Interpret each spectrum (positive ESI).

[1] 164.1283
    [88.0757,1] "C4H10NO+ (loss of C3H8O2)"
    [102.0914,12] "C5H12NO+ (loss of C2H6O2)"
    [118.0863,2] "C5H12NO2+ (loss of C2H6O)"
    [120.1020,18] "C5H14NO2+ (loss of C2H4O)"
    [164.1283,100] "precursor"
Result: Ion formula C7H18NO3+; adduct and structure open. Class: Organonitrogen compounds. Estimated probability 1.00. Retention time: 20 s.

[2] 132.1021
    [86.0966,100] "C5H12N+ (loss of CH2O2)"
    [90.0551,19] "C3H8NO2+ (loss of C3H6)"
Result: Ion C6H14NO2+, likely [M+H]+ of C6H13NO2; structure open. Class: Carboxylic acids and derivatives. Estimated probability 0.99. Retention time: 24 s.
Chance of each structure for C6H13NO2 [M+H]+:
- 0.50 Leucine, CC(C)CC(N)C(=O)O
- 0.04 2-(propylamino)propanoic acid, CCCNC(C)C(=O)O
- 0.04 2-(propan-2-ylamino)propanoic acid, CC(C)NC(C)C(=O)O
- 0.42 something else

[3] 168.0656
    [81.0451,2]
    [96.0447,2] "C5H6NO+ (loss of C3H4O2)"
    [105.9632,3]
    [120.0811,3]
    [122.0601,4] "C7H8NO+ (loss of CH2O2)"
    [122.0709,2]
    [122.0879,2]
    [124.0395,36] "C6H6NO2+ (loss of C2H4O)"
    [124.0758,6] "C7H10NO+ (loss of CO2)"
    [125.0603,2] "C7H9O2+ (loss of HNCO)"
    [126.0551,2] "C6H8NO2+ (loss of C2H2O)"
    [140.0706,3] "C7H10NO2+ (loss of CO)"
    [145.0350,3]
    [150.0553,5] "C8H8NO2+ (loss of H2O)"
    [150.0915,17]
    [153.0549,2]
    [168.0654,100] "precursor"
Result: Ion formula C8H10NO3+; adduct and structure open. Possibly formed in the source. Estimated probability 0.99. Retention time: 28 s.

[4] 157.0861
    [79.0546,4] "C6H7+ (loss of C2H6O3)"
    [83.0495,13] "C5H7O+ (loss of C3H6O2)"
    [83.0858,5] "C6H11+ (loss of C2H2O3)"
    [87.0444,4] "C4H7O2+ (loss of C4H6O)"
    [93.0701,10] "C7H9+ (loss of CH2O2 + H2O)"
    [95.0494,5] "C6H7O+ (loss of C2H6O2)"
    [97.0286,100] "C5H5O2+ (loss of C3H8O)"
    [97.0649,63] "C6H9O+ (loss of C2H4O2)"
    [99.0443,17] "C5H7O2+ (loss of C3H6O)"
    [111.0442,20] "C6H7O2+ (loss of C2H6O)"
    [111.0806,52] "C7H11O+ (loss of CH2O2)"
    [113.0348,5]
    [115.0755,5] "C6H11O2+ (loss of C2H2O)"
    [115.9642,4]
    [121.0286,6]
    [125.0235,28]
    [139.0394,11]
    [139.0756,49] "C8H11O2+ (loss of H2O)"
    [157.0847,50] "precursor"
Result: Ion formula C8H13O3+; adduct and structure open. Estimated probability 1.00. Retention time: 34 s.

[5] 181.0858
    [79.0545,9] "C6H7+ (loss of C4H6O3)"
    [81.0338,8] "C5H5O+ (loss of C5H8O2)"
    [91.0543,9] "C7H7+ (loss of C3H6O3)"
    [93.0700,23] "C7H9+ (loss of C3H4O3)"
    [95.0493,21] "C6H7O+ (loss of C4H6O2)"
    [97.0650,7] "C6H9O+ (loss of C4H4O2)"
    [99.0442,41] "C5H7O2+ (loss of C5H6O)"
    [107.0492,9] "C7H7O+ (loss of C3H6O2)"
    [107.0857,24] "C8H11+ (loss of C2H2O3)"
    [109.0285,35] "C6H5O2+ (loss of C4H8O)"
    [111.0806,12] "C7H11O+ (loss of C3H2O2)"
    [117.0700,10] "C9H9+ (loss of CH2O2 + H2O)"
    [121.0649,37] "C8H9O+ (loss of C2H4O2)"
    [123.0441,19] "C7H7O2+ (loss of C3H6O)"
    [135.0806,100] "C9H11O+ (loss of CH2O2)"
    [137.0237,6] "C7H5O3+ (loss of C3H8)"
    [138.0665,6]
    [139.0755,27] "C8H11O2+ (loss of C2H2O)"
    [153.0549,15] "C8H9O3+ (loss of C2H4)"
    [153.0912,7] "C9H13O2+ (loss of CO)"
    [163.0755,66] "C10H11O2+ (loss of H2O)"
    [181.0862,79] "precursor"
Result: Ion formula C10H13O3+; adduct and structure open. Estimated probability 1.00. Retention time: 38 s.

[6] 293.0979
    [86.0603,11] "C4H8NO+"
    [88.0395,8] "C3H6NO2+"
    [102.0551,7] "C4H8NO2+ (loss of C6H9NO6)"
    [114.0551,11] "C5H8NO2+ (loss of C5H9NO6)"
    [132.0656,91] "C5H10NO3+ (loss of C5H7NO5)"
    [160.0607,100] "C6H10NO4+ (*CCN(CC(=O)O)CC(=O)O)"
    [293.0998,8] "precursor"
Result: Level 2: EDTA | C10H16N2O8 | [M+H]+ | O=C(O)CN(CCN(CC(=O)O)CC(=O)O)CC(=O)O. Compound class: Organic acids and derivatives > Carboxylic acids and derivatives. Retention time: 39 s.

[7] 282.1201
    [164.0569,53] "C6H6N5O+ (loss of C5H10O3)"
    [192.0516,10] "C7H6N5O2+ (loss of C4H10O2)"
    [208.0832,82] "C8H10N5O2+ (loss of C3H6O2)"
    [236.0781,46] "C9H10N5O3+ (loss of C2H6O)"
    [238.0933,4] "C9H12N5O3+ (loss of C2H4O)"
    [282.1198,100] "precursor"
Result: Ion C11H16N5O4+, likely [M+H]+ of C11H15N5O4; structure open. Class: Imidazopyrimidines. Estimated probability 0.95. Retention time: 39 s.

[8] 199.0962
    [79.0544,7] "C6H7+ (loss of C4H8O4)"
    [93.0701,31] "C7H9+ (loss of C3H6O4)"
    [95.0493,59] "C6H7O+ (loss of C4H8O3)"
    [97.0650,22] "C6H9O+ (loss of C4H6O3)"
    [99.0442,34]
    [99.0805,11]
    [107.0857,17] "C8H11+ (loss of C2H4O4)"
    [109.0650,31] "C7H9O+ (loss of C3H6O3)"
    [111.0806,45] "C7H11O+ (loss of C3H4O3)"
    [113.0598,9]
    [121.0650,19] "C8H9O+ (loss of C2H6O3)"
    [123.0441,10] "C7H7O2+ (loss of C3H8O2)"
    [125.0961,7] "C8H13O+ (loss of C2H2O3)"
    [127.0756,7]
    [135.0806,60] "C9H11O+ (loss of CH2O2 + H2O)"
    [139.0755,88] "C8H11O2+ (loss of C2H4O2)"
    [140.0469,9]
    [153.0913,39] "C9H13O2+ (loss of CH2O2)"
    [154.0978,7]
    [163.0755,41] "C10H11O2+ (loss of 2 H2O)"
    [181.0860,81] "C10H13O3+ (loss of H2O)"
    [199.0950,100] "precursor"
Result: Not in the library, but it fragments like 7,8-dihydroxy-3,5,7-trimethyl-8,8a-dihydro-1H-isochromen-6(7H)-one (CC1=CC2=C(C)C(=O)C(C)(O)C(O)C2CO1) offset by -26.0157 = -C2H2. Formula C10H14O4, [M+H]+. The formula is firmer than the structure. Retention time: 40 s.

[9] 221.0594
    [108.0683,5]
    [185.0824,21] "C10H9N4+ (loss of HCl)"
    [186.0902,59] "C10H10N4+•"
    [221.0592,100] "precursor"
Result: Ion C10H10ClN4+, likely [M+H]+ of C10H9ClN4; structure open. Estimated probability 0.98. Retention time: 43 s.
Chance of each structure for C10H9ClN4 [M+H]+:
- 0.29 4-N-(6-chloropyridazin-3-yl)benzene-1,4-diamine, Nc1ccc(Nc2ccc(Cl)nn2)cc1
- 0.04 4-N-(5-chloropyrimidin-2-yl)benzene-1,4-diamine, Nc1ccc(Nc2ncc(Cl)cn2)cc1
- 0.03 Nc1ccc(Nc2nccc(Cl)n2)cc1 (in silico)
- 0.64 something else

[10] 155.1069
    [81.0702,10] "C6H9+ (loss of C3H6O2)"
    [83.0494,7] "C5H7O+ (loss of C4H8O)"
    [85.0650,13] "C5H9O+ (loss of C4H6O)"
    [93.0700,10] "C7H9+ (loss of C2H6O2)"
    [95.0493,34] "C6H7O+ (loss of C3H8O)"
    [95.0856,39] "C7H11+ (loss of C2H4O2)"
    [97.0649,94] "C6H9O+ (loss of C3H6O)"
    [99.0442,51] "C5H7O2+ (loss of C4H8)"
    [99.0918,13]
    [109.0650,25] "C7H9O+ (loss of C2H6O)"
    [109.1013,11] "C8H13+ (loss of CH2O2)"
    [111.0442,27] "C6H7O2+ (loss of C3H8)"
    [113.0962,26] "C7H13O+ (loss of C2H2O)"
    [113.9638,36]
    [123.0443,7]
    [127.0755,17] "C7H11O2+ (loss of C2H4)"
    [131.9743,14]
    [137.0236,13]
    [137.0600,9]
    [137.0962,17] "C9H13O+ (loss of H2O)"
    [140.0469,15]
    [155.1068,100] "precursor"
Result: Ion C9H15O2+, likely [M+H]+ of C9H14O2; structure open. Estimated probability 0.85. Retention time: 43 s.

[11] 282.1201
    [164.0568,56] "C6H6N5O+ (loss of C5H10O3)"
    [192.0518,11] "C7H6N5O2+ (loss of C4H10O2)"
    [208.0831,88] "C8H10N5O2+ (loss of C3H6O2)"
    [236.0781,49] "C9H10N5O3+ (loss of C2H6O)"
    [238.0932,4] "C9H12N5O3+ (loss of C2H4O)"
    [282.1199,100] "precursor"
Result: Ion C11H16N5O4+, likely [M+H]+ of C11H15N5O4; structure open. Class: Imidazopyrimidines. Estimated probability 0.95. Retention time: 44 s.

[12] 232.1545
    [85.0286,100] "C4H5O2+ (loss of C7H17NO2)"
    [144.1020,4] "C7H14NO2+ (loss of C4H8O2)"
    [173.0811,12] "C8H13O4+ (loss of C3H9N)"
    [186.1490,5] "C10H20NO2+ (loss of CH2O2)"
    [232.1539,24] "precursor"
Result: Lipid: CAR 4:0 (C11H21NO4, [M+H]+). Retention time: 46 s.

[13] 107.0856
    [79.0545,60] "C6H7+ (loss of C2H4)"
    [91.0544,100] "C7H7+ (loss of CH4)"
    [95.0493,7]
    [105.0700,42]
    [107.0857,92] "precursor"
Result: Ion formula C8H11+; adduct and structure open. Estimated probability 1.00. Retention time: 47 s.

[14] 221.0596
    [108.0684,7] "C6H8N2+•"
    [185.0825,20] "C10H9N4+ (loss of HCl)"
    [186.0902,59] "C10H10N4+•"
    [221.0593,100] "precursor"
Result: Ion C10H10ClN4+, likely [M+H]+ of C10H9ClN4; structure open. Estimated probability 0.98. Retention time: 48 s.
Chance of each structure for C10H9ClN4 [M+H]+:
- 0.29 4-N-(6-chloropyridazin-3-yl)benzene-1,4-diamine, Nc1ccc(Nc2ccc(Cl)nn2)cc1
- 0.04 4-N-(5-chloropyrimidin-2-yl)benzene-1,4-diamine, Nc1ccc(Nc2ncc(Cl)cn2)cc1
- 0.03 Nc1ccc(Nc2nccc(Cl)n2)cc1 (in silico)
- 0.64 something else

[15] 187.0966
    [79.0544,6] "C6H7+ (loss of C3H8O4)"
    [81.0701,54] "C6H9+ (loss of C3H6O4)"
    [85.0649,6] "C5H9O+ (loss of C4H6O3)"
    [95.0857,20] "C7H11+ (loss of C2H4O4)"
    [97.0650,19] "C6H9O+ (loss of C3H6O3)"
    [99.0440,6] "C5H7O2+ (loss of C4H8O2)"
    [99.0805,45] "C6H11O+ (loss of C3H4O3)"
    [109.0650,34] "C7H9O+ (loss of C2H6O3)"
    [111.0441,5] "C6H7O2+ (loss of C3H8O2)"
    [113.1074,25]
    [114.0915,50]
    [123.0805,28] "C8H11O+ (loss of CH2O2 + H2O)"
    [125.0597,5] "C7H9O2+ (loss of C2H6O2)"
    [127.0754,33] "C7H11O2+ (loss of C2H4O2)"
    [131.1179,10]
    [141.0911,100] "C8H13O2+ (loss of CH2O2)"
    [151.0757,12] "C9H11O2+ (loss of 2 H2O)"
    [169.0859,24] "C9H13O3+ (loss of H2O)"
    [187.0982,4] "precursor"
Result: Ion C9H15O4+, likely [M+H]+ of C9H14O4; structure open. Estimated probability 0.94. Retention time: 49 s.

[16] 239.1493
    [89.0599,100] "C4H9O2+ (loss of C6H14O4)"
    [133.0861,36] "C6H13O3+ (loss of C4H10O3)"
    [221.0942,4]
    [239.1486,9] "precursor"
Result: Ion formula C10H23O6+; adduct and structure open. Class: Organooxygen compounds. Estimated probability 1.00. Retention time: 51 s.

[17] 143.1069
    [79.0545,7] "C6H7+ (loss of C2H8O2)"
    [81.0702,9] "C6H9+ (loss of C2H6O2)"
    [83.0494,16] "C5H7O+ (loss of C3H8O)"
    [83.0858,19] "C6H11+ (loss of C2H4O2)"
    [85.0650,85] "C5H9O+ (loss of C3H6O)"
    [97.1013,41] "C7H13+ (loss of CH2O2)"
    [107.0857,100] "C8H11+ (loss of 2 H2O)"
    [125.0963,73] "C8H13O+ (loss of H2O)"
    [143.1069,37] "precursor"
Result: Ion C8H15O2+, likely [M+H]+ of C8H14O2; structure open. Estimated probability 0.80. Retention time: 51 s.

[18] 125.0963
    [79.0545,11] "C6H7+ (loss of C2H6O)"
    [81.0702,12] "C6H9+ (loss of C2H4O)"
    [83.0494,41] "C5H7O+ (loss of C3H6)"
    [83.0857,4] "C6H11+ (loss of C2H2O)"
    [91.0544,6] "C7H7+ (loss of CH6O)"
    [97.0649,7] "C6H9O+ (loss of C2H4)"
    [105.0701,5]
    [107.0857,60] "C8H11+ (loss of H2O)"
    [109.0649,4] "C7H9O+ (loss of CH4)"
    [125.0962,100] "precursor"
Result: Ion formula C8H13O+; adduct and structure open. Class: Organooxygen compounds. Estimated probability 1.00. Retention time: 52 s.

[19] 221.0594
    [108.0684,5]
    [185.0824,20] "C10H9N4+ (loss of HCl)"
    [186.0902,56] "C10H10N4+•"
    [221.0593,100] "precursor"
Result: Ion C10H10ClN4+, likely [M+H]+ of C10H9ClN4; structure open. Estimated probability 0.98. Retention time: 54 s.
Chance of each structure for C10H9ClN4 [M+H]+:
- 0.29 4-N-(6-chloropyridazin-3-yl)benzene-1,4-diamine, Nc1ccc(Nc2ccc(Cl)nn2)cc1
- 0.04 4-N-(5-chloropyrimidin-2-yl)benzene-1,4-diamine, Nc1ccc(Nc2ncc(Cl)cn2)cc1
- 0.03 Nc1ccc(Nc2nccc(Cl)n2)cc1 (in silico)
- 0.64 something else

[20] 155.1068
    [79.0545,6] "C6H7+ (loss of C3H8O2)"
    [81.0701,13] "C6H9+ (loss of C3H6O2)"
    [85.0650,14] "C5H9O+ (loss of C4H6O)"
    [90.9478,7]
    [93.0701,14] "C7H9+ (loss of C2H6O2)"
    [95.0493,38] "C6H7O+ (loss of C3H8O)"
    [95.0857,42] "C7H11+ (loss of C2H4O2)"
    [97.0650,79] "C6H9O+ (loss of C3H6O)"
    [99.0442,49] "C5H7O2+ (loss of C4H8)"
    [109.0649,23] "C7H9O+ (loss of C2H6O)"
    [109.1013,22] "C8H13+ (loss of CH2O2)"
    [111.0442,12] "C6H7O2+ (loss of C3H8)"
    [111.0806,25] "C7H11O+ (loss of C2H4O)"
    [113.0961,6] "C7H13O+ (loss of C2H2O)"
    [113.9638,35]
    [123.0443,11]
    [127.0755,7] "C7H11O2+ (loss of C2H4)"
    [131.9744,15]
    [137.0602,7]
    [137.0963,22] "C9H13O+ (loss of H2O)"
    [140.0469,31]
    [155.1069,100] "precursor"
Result: Ion C9H15O2+, likely [M+H]+ of C9H14O2; structure open. Estimated probability 0.85. Retention time: 54 s.

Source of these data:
Organism listed for the study: Homo sapiens
MS platform: Q Exactive
Study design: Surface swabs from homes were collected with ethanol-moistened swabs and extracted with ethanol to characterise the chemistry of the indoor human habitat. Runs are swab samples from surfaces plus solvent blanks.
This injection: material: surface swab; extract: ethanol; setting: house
Dataset: Homechem LCMS data
Repository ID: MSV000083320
